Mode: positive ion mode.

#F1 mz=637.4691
strong (>30%): 619.459 [C37H63O7+ (H2O lost)] 313.274 [C19H37O3+] 381.227 [C21H33O6+] 290.188 [C18H26O3+•]
medium (5-30%): 620.464 109.064 [C7H9O+] 273.186 [C18H25O2+] 307.190 [C18H27O4+] 289.183 [C18H25O3+] 233.153 347.225 [C21H31O4+] 585.454 137.096 [C9H13O+] 95.088
Result: C37H65O8+; most likely C37H64O8 as [M+H]+. No structure assigned. RT = 895 s

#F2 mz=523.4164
strong (>30%): 191.180 [C14H23+] 383.332 [C27H43O+]
medium (5-30%): 175.149 384.335 189.164 [C14H21+] 365.320 [C27H41+] 523.417 [precursor] 193.160 [C13H21O+] 203.179 [C15H23+] 95.087 192.185 161.132 123.082 [C8H11O+] 159.116
Result: Ion formula probably C35H55O3+. RT = 892 s

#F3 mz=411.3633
strong (>30%): 411.363 [precursor] 393.353 [C29H45+ (H2O lost)]
medium (5-30%): 159.117 394.356 157.102 [C12H13+] 173.133 [C13H17+] 175.114 253.196 [C19H25+] 161.132 383.368 [C28H47+ (CO lost)] 145.103 [C11H13+] 171.117 [C13H15+] 95.086 [C7H11+] 147.118
Result: Composition C29H47O+; not identified further. Likely class: Steroids and steroid derivatives. RT = 898 s

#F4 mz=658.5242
strong (>30%): 313.274 [C19H37O3+] 467.373 [C28H51O5+]
medium (5-30%): 479.375 589.483 241.145 [C13H21O4+] 259.205 183.102 [C10H15O3+] 314.277 275.201 [C18H27O2+] 139.111 [C9H15O+] 349.237 [C21H33O4+] 468.383 95.087 [C7H11+] 239.238 [C16H31O+]
Result: C37H72NO8+; most likely C37H68O8 as [M+NH4]+. No structure assigned. RT = 898 s

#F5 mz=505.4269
strong (>30%): 151.112 [C10H15O+] 113.097 [C7H13O+] 95.086 [C7H11+]
medium (5-30%): 393.338 [C25H45O3+] 505.429 [precursor] 487.416 [C32H55O3+ (H2O lost)] 337.311 [C22H41O2+] 175.149 429.337 365.319 152.116
weak (<5%): 319.299 [C22H39O+] 411.326 109.101 [C8H13+]
Result: Ion formula probably C32H57O4+. RT = 898 s

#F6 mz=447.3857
strong (>30%): 411.365 [C29H47O+ (2 H2O lost)] 393.354 [C29H45+ (3 H2O lost)]
medium (5-30%): 429.375 [C29H49O2+ (H2O lost)] 412.367 394.356 383.369 [C28H47+ (CH2O2 + H2O lost)] 173.133 [C13H17+] 159.117 157.102 [C12H13+]
weak (<5%): 430.378 175.113 [C12H15O+] 253.195 317.286 147.118
Result: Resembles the [M+H]+ spectrum of cholestan-6-oxo-3,5-diol (LMST01010126) (CC(C)CCCC(C)C1CCC2C3CC(=O)C4(O)CC(O)CCC4(C)C3CCC12C, m/z 419.3520); the precursor differs by +C2H4. So [M+H]+ of C29H50O3. The scaffold is a hypothesis. RT = 898 s

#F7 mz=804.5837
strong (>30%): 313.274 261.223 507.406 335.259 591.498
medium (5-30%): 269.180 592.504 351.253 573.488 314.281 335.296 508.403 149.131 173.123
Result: Unknown. RT = 888 s

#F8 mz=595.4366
strong (>30%): 455.354 [C30H47O3+] 437.342 [C30H45O2+]
medium (5-30%): 109.101 [C8H13+] 123.081 [C8H11O+] 161.136 456.356 187.149 [C14H19+] 175.149 95.086 [C7H11+] 151.112 [C10H15O+] 189.164 [C14H21+] 173.133 [C13H17+] 421.347 [C30H45O+] 595.439 [precursor]
Result: Composition C38H59O5+; not identified further. RT = 895 s

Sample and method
Source given for the study: eudicotyledons
MS platform: Maxis II q-TOF
Preparation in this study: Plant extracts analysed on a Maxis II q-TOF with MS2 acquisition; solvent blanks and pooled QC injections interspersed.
Project: Various plant parts
Accession: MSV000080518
